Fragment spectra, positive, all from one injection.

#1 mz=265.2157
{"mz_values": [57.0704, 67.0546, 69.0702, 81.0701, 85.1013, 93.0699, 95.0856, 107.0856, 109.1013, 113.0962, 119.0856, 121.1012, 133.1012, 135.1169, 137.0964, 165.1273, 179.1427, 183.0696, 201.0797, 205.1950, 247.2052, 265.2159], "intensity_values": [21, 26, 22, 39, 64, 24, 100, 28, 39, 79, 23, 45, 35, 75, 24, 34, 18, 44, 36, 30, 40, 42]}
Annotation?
The ion is C17H29O2+. (p = 0.98). Elutes at 356 s.
Annotated peaks: 57.0704 C4H9+ | 67.0546 C5H7+ | 69.0702 C5H9+ | 81.0701 C6H9+ | 85.1013 C6H13+ | 93.0699 C7H9+ | 95.0856 C7H11+ | 107.0856 C8H11+ | 109.1013 C8H13+ | 113.0962 C7H13O+ | 119.0856 C9H11+ | 121.1012 C9H13+ | 135.1169 C10H15+ | 137.0964 C9H13O+ | 165.1273 C11H17O+ | 179.1427 C12H19O+ (C5H10O lost) | 205.1950 C15H25+ (C2H4O2 lost) | 247.2052 C17H27O+ (H2O lost) | 265.2159 C17H29O2+ (precursor)

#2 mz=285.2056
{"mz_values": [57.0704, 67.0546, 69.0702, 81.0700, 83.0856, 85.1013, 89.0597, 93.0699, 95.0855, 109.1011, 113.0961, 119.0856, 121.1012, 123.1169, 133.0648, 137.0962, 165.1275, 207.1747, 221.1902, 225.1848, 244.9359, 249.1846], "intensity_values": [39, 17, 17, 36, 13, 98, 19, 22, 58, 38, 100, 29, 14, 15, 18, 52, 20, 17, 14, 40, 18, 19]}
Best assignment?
C16H29O4+; most likely C16H28O4 as [M+H]+. No structure assigned. (p = 0.84). Elutes at 308 s.
Annotated peaks: 57.0704 C4H9+ | 67.0546 C5H7+ | 69.0702 C5H9+ | 81.0700 C6H9+ | 83.0856 C6H11+ | 85.1013 C6H13+ | 93.0699 C7H9+ | 95.0855 C7H11+ | 109.1011 C8H13+ | 113.0961 C7H13O+ | 119.0856 C9H11+ | 121.1012 C9H13+ | 123.1169 C9H15+ | 133.0648 C9H9O+ | 137.0962 C9H13O+ | 165.1275 C11H17O+ | 207.1747 C14H23O+ (C2H6O3 lost) | 221.1902 C15H25O+ (CH2O2 + H2O lost) | 225.1848 C14H25O2+ (C2H4O2 lost) | 249.1846 C16H25O2+ (2 H2O lost)

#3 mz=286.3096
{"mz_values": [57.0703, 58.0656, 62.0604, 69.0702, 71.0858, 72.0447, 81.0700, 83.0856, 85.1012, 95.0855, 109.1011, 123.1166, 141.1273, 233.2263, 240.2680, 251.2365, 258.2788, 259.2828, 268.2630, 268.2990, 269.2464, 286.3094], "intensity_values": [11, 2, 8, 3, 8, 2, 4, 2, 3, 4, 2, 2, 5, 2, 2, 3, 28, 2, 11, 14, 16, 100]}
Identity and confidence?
C18H40NO+; most likely C18H39NO as [M+H]+. No structure assigned. (p = 0.94). Elutes at 425 s.
Annotated peaks: 57.0703 C4H9+ | 58.0656 C3H8N+ | 62.0604 C2H8NO+ | 69.0702 C5H9+ | 71.0858 C5H11+ | 81.0700 C6H9+ | 83.0856 C6H11+ | 85.1012 C6H13+ | 95.0855 C7H11+ | 109.1011 C8H13+ | 123.1166 C9H15+ | 141.1273 C9H17O+ | 240.2680 C16H34N+ (C2H6O lost) | 258.2788 C16H36NO+ (C2H4 lost) | 268.2990 C18H38N+ (H2O lost) | 286.3094 C18H40NO+ (precursor)

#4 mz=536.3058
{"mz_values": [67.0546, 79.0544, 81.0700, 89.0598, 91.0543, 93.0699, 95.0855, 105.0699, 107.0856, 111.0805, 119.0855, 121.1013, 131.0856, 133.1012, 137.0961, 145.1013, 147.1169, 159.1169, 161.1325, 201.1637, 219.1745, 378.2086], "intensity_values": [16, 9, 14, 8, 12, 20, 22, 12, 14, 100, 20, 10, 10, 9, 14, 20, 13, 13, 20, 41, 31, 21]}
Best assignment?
C25H46NO11+; most likely C25H42O11 as [M+NH4]+. No structure assigned. (p = 0.92). Elutes at 317 s.
Annotated peaks: 67.0546 C5H7+ | 79.0544 C6H7+ | 81.0700 C6H9+ | 89.0598 C4H9O2+ | 91.0543 C7H7+ | 93.0699 C7H9+ | 95.0855 C7H11+ | 105.0699 C8H9+ | 107.0856 C8H11+ | 111.0805 C7H11O+ | 119.0855 C9H11+ | 121.1013 C9H13+ | 131.0856 C10H11+ | 137.0961 C9H13O+ | 145.1013 C11H13+ | 147.1169 C11H15+ | 159.1169 C12H15+ | 161.1325 C12H17+ | 201.1637 C15H21+ | 219.1745 C15H23O+

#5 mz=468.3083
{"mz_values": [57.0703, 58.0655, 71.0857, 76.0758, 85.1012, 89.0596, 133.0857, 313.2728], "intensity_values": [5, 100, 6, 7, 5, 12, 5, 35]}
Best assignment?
The ion is C22H47NO7P+. Class: Glycerophospholipids. (p = 0.97). Elutes at 373 s.
Annotated peaks: 57.0703 C4H9+ | 58.0655 C3H8N+ | 71.0857 C5H11+ | 76.0758 C3H10NO+ | 85.1012 C6H13+ | 89.0596 C4H9O2+ | 313.2728 C19H37O3+

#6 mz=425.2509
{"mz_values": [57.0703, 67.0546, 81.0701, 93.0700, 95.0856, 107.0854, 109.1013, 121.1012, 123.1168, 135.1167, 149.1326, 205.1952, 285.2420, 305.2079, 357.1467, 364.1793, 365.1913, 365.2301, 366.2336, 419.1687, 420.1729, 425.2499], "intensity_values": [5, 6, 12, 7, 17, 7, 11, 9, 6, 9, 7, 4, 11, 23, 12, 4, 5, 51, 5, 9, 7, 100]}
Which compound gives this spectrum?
C21H38NaO7+; most likely C21H38O7 as [M+Na]+. No structure assigned. (p = 0.92). Elutes at 337 s.
Annotated peaks: 57.0703 C4H9+ | 67.0546 C5H7+ | 81.0701 C6H9+ | 93.0700 C7H9+ | 95.0856 C7H11+ | 107.0854 C8H11+ | 109.1013 C8H13+ | 121.1012 C9H13+ | 123.1168 C9H15+ | 135.1167 C10H15+ | 149.1326 C11H17+ | 205.1952 C15H25+ | 285.2420 C17H33O3+ | 305.2079 C17H30NaO3+ | 365.2301 C19H34NaO5+ (C2H4O2 lost) | 425.2499 C21H38NaO7+ (precursor)

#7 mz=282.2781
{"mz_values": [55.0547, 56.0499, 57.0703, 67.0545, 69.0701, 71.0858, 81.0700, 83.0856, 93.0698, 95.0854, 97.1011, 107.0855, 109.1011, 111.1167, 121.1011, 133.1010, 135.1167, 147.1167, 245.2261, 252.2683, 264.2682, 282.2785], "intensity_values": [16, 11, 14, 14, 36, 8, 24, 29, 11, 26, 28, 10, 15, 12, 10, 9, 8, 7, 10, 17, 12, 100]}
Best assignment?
The ion is C18H36NO+. (p = 1.00). Elutes at 384 s.
Annotated peaks: 55.0547 C4H7+ | 56.0499 C3H6N+ | 57.0703 C4H9+ | 67.0545 C5H7+ | 69.0701 C5H9+ | 71.0858 C5H11+ | 81.0700 C6H9+ | 83.0856 C6H11+ | 93.0698 C7H9+ | 95.0854 C7H11+ | 97.1011 C7H13+ | 107.0855 C8H11+ | 109.1011 C8H13+ | 111.1167 C8H15+ | 121.1011 C9H13+ | 135.1167 C10H15+ | 147.1167 C11H15+ | 252.2683 C17H34N+ (CH2O lost) | 264.2682 C18H34N+ (H2O lost) | 282.2785 C18H36NO+ (precursor)

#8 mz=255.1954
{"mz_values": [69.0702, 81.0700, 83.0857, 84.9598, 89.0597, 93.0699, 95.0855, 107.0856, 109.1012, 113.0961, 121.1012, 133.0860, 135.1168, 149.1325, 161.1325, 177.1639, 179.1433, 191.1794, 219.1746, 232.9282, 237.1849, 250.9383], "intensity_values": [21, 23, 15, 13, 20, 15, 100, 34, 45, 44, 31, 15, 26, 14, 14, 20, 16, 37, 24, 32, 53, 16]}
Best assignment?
The ion is C15H27O3+. (p = 1.00). Elutes at 305 s.
Annotated peaks: 69.0702 C5H9+ | 81.0700 C6H9+ | 83.0857 C6H11+ | 93.0699 C7H9+ | 95.0855 C7H11+ | 107.0856 C8H11+ | 109.1012 C8H13+ | 113.0961 C7H13O+ | 121.1012 C9H13+ | 135.1168 C10H15+ | 149.1325 C11H17+ | 161.1325 C12H17+ (C3H10O3 lost) | 177.1639 C13H21+ (C2H6O3 lost) | 179.1433 C12H19O+ (C3H8O2 lost) | 191.1794 C14H23+ (CH2O2 + H2O lost) | 219.1746 C15H23O+ (2 H2O lost) | 237.1849 C15H25O2+ (H2O lost)

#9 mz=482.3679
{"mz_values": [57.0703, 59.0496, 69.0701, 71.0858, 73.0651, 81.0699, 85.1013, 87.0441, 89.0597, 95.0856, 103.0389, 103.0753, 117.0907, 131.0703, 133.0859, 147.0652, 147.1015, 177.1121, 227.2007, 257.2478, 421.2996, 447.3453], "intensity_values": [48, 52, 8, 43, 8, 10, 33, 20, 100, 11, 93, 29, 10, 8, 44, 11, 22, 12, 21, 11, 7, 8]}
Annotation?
C24H52NO8+; most likely C24H48O8 as [M+NH4]+. No structure assigned. (p = 0.96). Elutes at 418 s.
Candidates for C24H48O8 [M+NH4]+, with the chance of each: 3,6,9,12,15,18-Hexaoxatriacontanoic acid, CCCCCCCCCCCCOCCOCCOCCOCCOCCOCC(=O)O, p=0.24 | CCCCCCCCOCCOCCOCCOCCOCCOCC(=O)OC(C)(C)C, p=0.07 | none of these, p=0.69
Annotated peaks: 57.0703 C4H9+ | 59.0496 C3H7O+ | 69.0701 C5H9+ | 71.0858 C5H11+ | 73.0651 C4H9O+ | 81.0699 C6H9+ | 85.1013 C6H13+ | 87.0441 C4H7O2+ | 89.0597 C4H9O2+ | 95.0856 C7H11+ | 103.0389 C4H7O3+ | 103.0753 C5H11O2+ | 117.0907 C6H13O2+ | 131.0703 C6H11O3+ | 147.0652 C6H11O4+ | 147.1015 C7H15O3+ | 177.1121 C8H17O4+ | 227.2007 C14H27O2+ | 257.2478 C16H33O2+

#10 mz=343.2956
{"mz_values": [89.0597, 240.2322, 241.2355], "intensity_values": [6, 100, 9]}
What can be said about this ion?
Putatively Lauramidopropyl betaine (C19H39N2O3, [M]+): C(=O)(O)C[N+](C)(C)CCCNC(=O)CCCCCCCCCCC The spectrum does not place double bonds or branches. Elutes at 303 s.
Annotated peaks: 240.2322 C15H30NO+

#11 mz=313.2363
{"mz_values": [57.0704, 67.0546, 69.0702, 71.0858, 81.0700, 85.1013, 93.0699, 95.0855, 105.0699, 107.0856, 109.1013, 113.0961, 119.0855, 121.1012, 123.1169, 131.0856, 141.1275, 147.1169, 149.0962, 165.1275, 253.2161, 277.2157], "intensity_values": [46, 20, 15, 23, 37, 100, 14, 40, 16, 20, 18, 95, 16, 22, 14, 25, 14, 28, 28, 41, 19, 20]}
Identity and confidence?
Level 3: related to FA 18:1;O2, with -H2 (-2.0157 Da). So [M+H]+ of C18H32O4. The link is tentative. Elutes at 343 s.
Annotated peaks: 57.0704 C4H9+ | 67.0546 C5H7+ | 69.0702 C5H9+ | 71.0858 C5H11+ | 81.0700 C6H9+ | 85.1013 C6H13+ | 93.0699 C7H9+ | 95.0855 C7H11+ | 105.0699 C8H9+ | 107.0856 C8H11+ | 109.1013 C8H13+ | 113.0961 C7H13O+ | 119.0855 C9H11+ | 121.1012 C9H13+ | 123.1169 C9H15+ | 131.0856 C10H11+ | 147.1169 C11H15+ | 149.0962 C10H13O+ | 165.1275 C11H17O+ | 277.2157 C18H29O2+ (2 H2O lost)

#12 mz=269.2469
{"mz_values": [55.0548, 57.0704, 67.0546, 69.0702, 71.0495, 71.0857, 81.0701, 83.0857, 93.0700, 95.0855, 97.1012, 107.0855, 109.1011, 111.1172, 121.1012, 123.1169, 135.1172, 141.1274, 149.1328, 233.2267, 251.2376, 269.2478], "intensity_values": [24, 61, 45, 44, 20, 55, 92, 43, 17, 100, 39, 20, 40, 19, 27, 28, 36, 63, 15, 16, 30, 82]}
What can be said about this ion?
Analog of FA 16:1; mass difference +14.0157, +CH2. Ion C17H33O2+, neutral C17H32O2. Probably one more CH2 (methylated form or homolog); the site is not known. The link is tentative. Elutes at 427 s.
Annotated peaks: 55.0548 C4H7+ | 57.0704 C4H9+ | 67.0546 C5H7+ | 69.0702 C5H9+ | 71.0495 C4H7O+ | 71.0857 C5H11+ | 81.0701 C6H9+ | 83.0857 C6H11+ | 93.0700 C7H9+ | 95.0855 C7H11+ | 97.1012 C7H13+ | 107.0855 C8H11+ | 109.1011 C8H13+ | 111.1172 C8H15+ | 121.1012 C9H13+ | 123.1169 C9H15+ | 135.1172 C10H15+ | 141.1274 C9H17O+ | 233.2267 C17H29+ (2 H2O lost) | 251.2376 C17H31O+ (H2O lost) | 269.2478 C17H33O2+ (precursor)

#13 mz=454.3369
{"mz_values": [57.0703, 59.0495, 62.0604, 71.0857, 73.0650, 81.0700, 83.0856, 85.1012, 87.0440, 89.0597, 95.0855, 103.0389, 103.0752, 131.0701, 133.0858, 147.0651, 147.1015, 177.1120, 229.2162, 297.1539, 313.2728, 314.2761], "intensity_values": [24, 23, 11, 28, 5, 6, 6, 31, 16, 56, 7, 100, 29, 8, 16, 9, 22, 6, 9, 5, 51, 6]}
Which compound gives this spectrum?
C22H48NO8+; most likely C22H44O8 as [M+NH4]+. No structure assigned. Class: Carboxylic acids and derivatives. (p = 0.96). Elutes at 374 s.
Candidates for C22H44O8 [M+NH4]+, with the chance of each: CCCCCCCCCCOCCOCCOCCOCCOCCOCC(=O)O, p=0.24 | none of these, p=0.76
Annotated peaks: 57.0703 C4H9+ | 59.0495 C3H7O+ | 71.0857 C5H11+ | 73.0650 C4H9O+ | 81.0700 C6H9+ | 83.0856 C6H11+ | 85.1012 C6H13+ | 87.0440 C4H7O2+ | 89.0597 C4H9O2+ | 95.0855 C7H11+ | 103.0389 C4H7O3+ | 103.0752 C5H11O2+ | 131.0701 C6H11O3+ | 147.0651 C6H11O4+ | 147.1015 C7H15O3+ | 177.1120 C8H17O4+ | 229.2162 C14H29O2+ | 297.1539 C12H25O8+ | 313.2728 C19H37O3+

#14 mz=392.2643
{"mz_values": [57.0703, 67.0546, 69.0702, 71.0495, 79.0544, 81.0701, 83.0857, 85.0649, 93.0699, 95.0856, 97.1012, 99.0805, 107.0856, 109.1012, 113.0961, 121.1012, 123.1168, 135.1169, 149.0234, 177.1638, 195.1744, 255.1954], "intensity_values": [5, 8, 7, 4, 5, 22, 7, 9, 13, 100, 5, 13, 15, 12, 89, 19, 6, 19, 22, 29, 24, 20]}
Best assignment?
C19H38NO7+; most likely C19H34O7 as [M+NH4]+. No structure assigned. (p = 0.99). Elutes at 305 s.
Annotated peaks: 57.0703 C4H9+ | 67.0546 C5H7+ | 69.0702 C5H9+ | 71.0495 C4H7O+ | 79.0544 C6H7+ | 81.0701 C6H9+ | 83.0857 C6H11+ | 85.0649 C5H9O+ | 93.0699 C7H9+ | 95.0856 C7H11+ | 97.1012 C7H13+ | 99.0805 C6H11O+ | 107.0856 C8H11+ | 109.1012 C8H13+ | 113.0961 C7H13O+ | 121.1012 C9H13+ | 123.1168 C9H15+ | 135.1169 C10H15+ | 149.0234 C8H5O3+ | 177.1638 C13H21+ | 195.1744 C13H23O+ | 255.1954 C15H27O3+

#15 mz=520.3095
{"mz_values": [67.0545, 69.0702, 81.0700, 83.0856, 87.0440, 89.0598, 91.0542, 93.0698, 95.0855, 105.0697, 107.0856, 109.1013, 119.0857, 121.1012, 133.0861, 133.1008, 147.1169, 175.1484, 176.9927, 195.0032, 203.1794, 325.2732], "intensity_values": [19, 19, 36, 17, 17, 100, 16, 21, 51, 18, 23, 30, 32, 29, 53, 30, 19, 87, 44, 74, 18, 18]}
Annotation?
The ion is C23H47NNaO10+. This ion alone may not settle the call. (p = 0.91). Elutes at 344 s.
Annotated peaks: 67.0545 C5H7+ | 69.0702 C5H9+ | 81.0700 C6H9+ | 83.0856 C6H11+ | 87.0440 C4H7O2+ | 89.0598 C4H9O2+ | 91.0542 C7H7+ | 93.0698 C7H9+ | 95.0855 C7H11+ | 105.0697 C8H9+ | 107.0856 C8H11+ | 109.1013 C8H13+ | 119.0857 C9H11+ | 121.1012 C9H13+ | 147.1169 C11H15+ | 175.1484 C13H19+ | 203.1794 C15H23+ | 325.2732 C20H37O3+

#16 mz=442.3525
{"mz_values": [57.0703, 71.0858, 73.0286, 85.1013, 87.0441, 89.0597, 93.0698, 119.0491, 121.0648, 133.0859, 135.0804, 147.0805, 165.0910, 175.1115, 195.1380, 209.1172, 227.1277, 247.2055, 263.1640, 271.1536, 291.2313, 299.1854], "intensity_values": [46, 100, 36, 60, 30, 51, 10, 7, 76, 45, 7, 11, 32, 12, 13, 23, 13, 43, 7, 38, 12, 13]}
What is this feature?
C25H48NO5+; most likely C25H44O5 as [M+NH4]+. No structure assigned. (p = 0.96). Elutes at 441 s.
Annotated peaks: 57.0703 C4H9+ | 71.0858 C5H11+ | 73.0286 C3H5O2+ | 85.1013 C6H13+ | 87.0441 C4H7O2+ | 93.0698 C7H9+ | 119.0491 C8H7O+ | 121.0648 C8H9O+ | 135.0804 C9H11O+ | 147.0805 C10H11O+ | 165.0910 C10H13O2+ | 175.1115 C12H15O+ | 195.1380 C12H19O2+ | 209.1172 C12H17O3+ | 227.1277 C12H19O4+ | 271.1536 C14H23O5+ | 299.1854 C16H27O5+

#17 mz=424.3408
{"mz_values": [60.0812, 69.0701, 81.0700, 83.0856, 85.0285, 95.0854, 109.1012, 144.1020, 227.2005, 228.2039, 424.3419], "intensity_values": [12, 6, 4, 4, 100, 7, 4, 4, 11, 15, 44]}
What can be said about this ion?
Fragments are those of a acylcarnitine. Mass fits CAR 18:2, C25H45NO4, as [M+H]+. The chain is known only by its carbons and double bonds. Elutes at 434 s.
Annotated peaks: 60.0812 C3H10N+ | 69.0701 C5H9+ | 81.0700 C6H9+ | 83.0856 C6H11+ | 85.0285 C4H5O2+ | 95.0854 C7H11+ | 109.1012 C8H13+ | 144.1020 C7H14NO2+ | 227.2005 C14H27O2+ | 424.3419 C25H46NO4+ (precursor)

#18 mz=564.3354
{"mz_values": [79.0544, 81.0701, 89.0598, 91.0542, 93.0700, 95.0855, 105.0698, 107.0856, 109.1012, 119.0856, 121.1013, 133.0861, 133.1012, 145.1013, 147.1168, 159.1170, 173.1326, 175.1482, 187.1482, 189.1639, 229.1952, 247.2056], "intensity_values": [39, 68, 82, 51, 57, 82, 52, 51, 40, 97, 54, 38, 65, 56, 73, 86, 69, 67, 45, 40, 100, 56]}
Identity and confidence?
The ion is C25H51NNaO11+. This ion alone may not settle the call. (p = 0.91). Elutes at 342 s.
Annotated peaks: 79.0544 C6H7+ | 81.0701 C6H9+ | 89.0598 C4H9O2+ | 91.0542 C7H7+ | 93.0700 C7H9+ | 95.0855 C7H11+ | 105.0698 C8H9+ | 107.0856 C8H11+ | 109.1012 C8H13+ | 119.0856 C9H11+ | 121.1013 C9H13+ | 145.1013 C11H13+ | 147.1168 C11H15+ | 159.1170 C12H15+ | 173.1326 C13H17+ | 175.1482 C13H19+ | 187.1482 C14H19+ | 189.1639 C14H21+ | 229.1952 C17H25+ | 247.2056 C17H27O+

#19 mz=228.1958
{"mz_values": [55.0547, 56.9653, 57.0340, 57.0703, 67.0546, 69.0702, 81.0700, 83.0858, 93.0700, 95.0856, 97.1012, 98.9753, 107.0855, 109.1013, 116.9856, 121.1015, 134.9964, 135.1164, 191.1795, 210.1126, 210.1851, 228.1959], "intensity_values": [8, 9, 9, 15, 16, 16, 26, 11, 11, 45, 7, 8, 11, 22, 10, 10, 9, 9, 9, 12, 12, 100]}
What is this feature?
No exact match. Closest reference: FA 14:1 ([M+H]+ 227.2006), shifted by +0.9952 (+N -CH). Ion C13H26NO2+, neutral C13H25NO2. The link is tentative. Elutes at 302 s.
Annotated peaks: 55.0547 C4H7+ | 57.0340 C3H5O+ | 57.0703 C4H9+ | 67.0546 C5H7+ | 69.0702 C5H9+ | 81.0700 C6H9+ | 83.0858 C6H11+ | 93.0700 C7H9+ | 95.0856 C7H11+ | 97.1012 C7H13+ | 107.0855 C8H11+ | 109.1013 C8H13+ | 121.1015 C9H13+ | 135.1164 C10H15+ (C3H11NO2 lost) | 210.1851 C13H24NO+ (H2O lost) | 228.1959 C13H26NO2+ (precursor)

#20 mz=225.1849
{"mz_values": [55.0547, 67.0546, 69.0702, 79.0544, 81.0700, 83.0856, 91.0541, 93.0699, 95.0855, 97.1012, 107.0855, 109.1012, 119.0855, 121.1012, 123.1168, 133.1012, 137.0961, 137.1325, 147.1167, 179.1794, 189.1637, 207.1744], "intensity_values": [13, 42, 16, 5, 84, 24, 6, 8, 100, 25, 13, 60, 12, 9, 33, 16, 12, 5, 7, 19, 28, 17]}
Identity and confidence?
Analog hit: FA 18:2;O | [M+H-H2O]+ | delta -54.0470 | -C4H6. That gives C14H25O2+. The formula is firmer than the structure. Elutes at 351 s.
Annotated peaks: 55.0547 C4H7+ | 67.0546 C5H7+ | 69.0702 C5H9+ | 79.0544 C6H7+ | 81.0700 C6H9+ | 83.0856 C6H11+ | 91.0541 C7H7+ | 93.0699 C7H9+ | 95.0855 C7H11+ | 97.1012 C7H13+ | 107.0855 C8H11+ | 109.1012 C8H13+ | 119.0855 C9H11+ | 121.1012 C9H13+ | 123.1168 C9H15+ | 137.0961 C9H13O+ (C5H12O lost) | 137.1325 C10H17+ (C4H8O2 lost) | 147.1167 C11H15+ (C3H10O2 lost) | 189.1637 C14H21+ (2 H2O lost) | 207.1744 C14H23O+ (H2O lost)

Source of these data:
Organism: Homo sapiens
MS platform: Q Exactive
Study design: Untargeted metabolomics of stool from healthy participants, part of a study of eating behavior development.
Clinical group: healthy
Extract: ethanol-water (9:1)
Method: C18 RP-UHPLC, Q Exactive, positive mode
Material: stool
Project: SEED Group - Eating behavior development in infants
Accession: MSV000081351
